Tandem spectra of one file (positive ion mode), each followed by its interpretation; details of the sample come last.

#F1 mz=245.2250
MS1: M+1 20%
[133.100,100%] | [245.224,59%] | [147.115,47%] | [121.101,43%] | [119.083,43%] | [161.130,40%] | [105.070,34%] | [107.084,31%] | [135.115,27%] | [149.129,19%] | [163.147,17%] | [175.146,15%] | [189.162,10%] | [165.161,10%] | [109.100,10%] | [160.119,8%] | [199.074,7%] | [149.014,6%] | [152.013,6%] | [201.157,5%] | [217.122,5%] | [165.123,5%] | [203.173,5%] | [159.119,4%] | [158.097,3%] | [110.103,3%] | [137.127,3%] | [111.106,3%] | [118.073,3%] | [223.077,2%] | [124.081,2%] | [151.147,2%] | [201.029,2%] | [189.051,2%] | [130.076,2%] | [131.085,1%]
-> Composition C18H29+; not identified further. Observed at 8.7 min. Collision energy 17.
Ranked candidates for C18H30O [M+H-H2O]+: octadeca-7,9,12,15-tetraen-6-ol, CCC=CCC=CCC=CC=CC(O)CCCCC: 11% | octadeca-6,10,12,15-tetraen-9-ol, CCC=CCC=CC=CC(O)CC=CCCCCC: 6% | octadeca-4,6,9,12-tetraen-3-ol, CCCCCC=CCC=CCC=CC=CC(O)CC: 4% | other: 79%
Fragment ions: 105.070 C8H9+ | 107.084 C8H11+ | 109.100 C8H13+ | 121.101 C9H13+ | 133.100 C10H13+ | 135.115 C10H15+ | 147.115 C11H15+ (loss of C7H14) | 163.147 C12H19+ (loss of C6H10) | 189.162 C14H21+ (loss of C4H8) | 245.224 C18H29+ (precursor)

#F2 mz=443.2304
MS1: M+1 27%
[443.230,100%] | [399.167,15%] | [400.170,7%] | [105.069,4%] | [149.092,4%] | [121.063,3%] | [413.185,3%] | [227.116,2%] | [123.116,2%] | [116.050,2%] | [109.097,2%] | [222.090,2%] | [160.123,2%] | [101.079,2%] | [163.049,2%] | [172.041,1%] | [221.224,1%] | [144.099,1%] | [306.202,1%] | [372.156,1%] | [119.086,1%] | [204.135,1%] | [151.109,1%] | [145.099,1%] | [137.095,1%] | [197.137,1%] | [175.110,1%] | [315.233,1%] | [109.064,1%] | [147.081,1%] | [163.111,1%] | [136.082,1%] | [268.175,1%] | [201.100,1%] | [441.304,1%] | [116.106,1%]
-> Composition C28H31N2O3+; not identified further. Observed at 8.9 min. Collision energy 33.
Fragment ions: 105.069 C8H9+ | 109.064 C7H9O+ | 116.106 C6H14NO+ | 119.086 C9H11+ | 123.116 C9H15+ | 137.095 C9H13O+ | 160.123 C12H16+• | 163.049 C8H7N2O2+ | 163.111 C11H15O+ | 175.110 C12H15O+ | 222.090 C15H12NO+ | 227.116 C14H15N2O+ | 372.156 C24H22NO3+ (loss of C4H9N) | 399.167 C25H23N2O3+ (loss of C3H8) | 413.185 C26H25N2O3+ (loss of C2H6) | 443.230 C28H31N2O3+ (precursor)

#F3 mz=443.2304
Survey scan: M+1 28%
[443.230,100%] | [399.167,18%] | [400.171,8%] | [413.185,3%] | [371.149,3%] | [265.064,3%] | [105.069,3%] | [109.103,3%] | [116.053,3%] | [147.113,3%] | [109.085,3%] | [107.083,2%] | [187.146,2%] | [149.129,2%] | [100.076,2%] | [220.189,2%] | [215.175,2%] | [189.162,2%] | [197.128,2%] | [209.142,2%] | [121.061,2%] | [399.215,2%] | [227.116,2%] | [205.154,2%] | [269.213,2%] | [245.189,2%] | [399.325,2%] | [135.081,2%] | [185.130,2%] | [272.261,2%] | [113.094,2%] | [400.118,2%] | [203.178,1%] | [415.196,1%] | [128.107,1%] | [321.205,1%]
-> Composition C28H31N2O3+; not identified further. Observed at 9.4 min. Collision energy 33.
Ranked candidates for C28H30N2O3 [M+H]+: Rhodamine B, CCN(CC)c1ccc2c(-c3ccccc3C(=O)[O-])c3ccc(=[N+](CC)CC)cc-3oc2c1: 22% | other: 78%
Fragment ions: 105.069 C8H9+ | 128.107 C7H14NO+ | 187.146 C14H19+ | 189.162 C14H21+ | 197.128 C10H17N2O2+ | 203.178 C15H23+ | 205.154 C9H21N2O3+ | 227.116 C14H15N2O+ | 245.189 C17H25O+ | 371.149 C24H21NO3+• | 399.167 C25H23N2O3+ (loss of C3H8) | 399.215 C27H29NO2+• | 413.185 C26H25N2O3+ (loss of C2H6) | 443.230 C28H31N2O3+ (precursor)

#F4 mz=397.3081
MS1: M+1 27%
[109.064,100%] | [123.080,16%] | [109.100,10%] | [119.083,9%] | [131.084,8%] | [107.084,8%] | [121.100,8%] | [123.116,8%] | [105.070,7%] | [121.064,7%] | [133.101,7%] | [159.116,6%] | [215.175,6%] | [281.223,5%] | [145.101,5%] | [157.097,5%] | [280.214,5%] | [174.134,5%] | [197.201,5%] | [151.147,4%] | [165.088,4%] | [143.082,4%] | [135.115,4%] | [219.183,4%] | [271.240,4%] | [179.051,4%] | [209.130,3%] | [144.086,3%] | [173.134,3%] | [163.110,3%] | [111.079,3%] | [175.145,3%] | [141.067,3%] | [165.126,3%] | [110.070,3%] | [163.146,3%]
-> Composition C27H41O2+; not identified further. Likely class: Steroids and steroid derivatives. Observed at 9.4 min. Collision energy 29.
Fragment ions: 105.070 C8H9+ | 107.084 C8H11+ | 109.064 C7H9O+ | 109.100 C8H13+ | 121.064 C8H9O+ | 121.100 C9H13+ | 123.080 C8H11O+ | 123.116 C9H15+ | 131.084 C10H11+ | 133.101 C10H13+ | 145.101 C11H13+ | 151.147 C11H19+ | 159.116 C12H15+

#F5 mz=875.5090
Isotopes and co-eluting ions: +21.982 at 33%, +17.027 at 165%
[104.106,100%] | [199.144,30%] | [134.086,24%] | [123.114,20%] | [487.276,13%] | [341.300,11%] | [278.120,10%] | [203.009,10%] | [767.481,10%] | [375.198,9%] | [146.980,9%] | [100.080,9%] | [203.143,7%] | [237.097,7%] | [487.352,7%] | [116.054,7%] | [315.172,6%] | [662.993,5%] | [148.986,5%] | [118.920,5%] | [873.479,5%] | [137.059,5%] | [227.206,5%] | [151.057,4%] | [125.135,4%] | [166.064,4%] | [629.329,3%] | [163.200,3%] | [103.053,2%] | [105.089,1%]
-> No annotation. Observed at 9.6 min. Collision energy 68.

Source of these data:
Organism: Homo sapiens
Acquired on: Agilent 6550 QTOF
Method: RPLC positive mode
Material: follicular fluid
Clinical group: unexplained infertility
This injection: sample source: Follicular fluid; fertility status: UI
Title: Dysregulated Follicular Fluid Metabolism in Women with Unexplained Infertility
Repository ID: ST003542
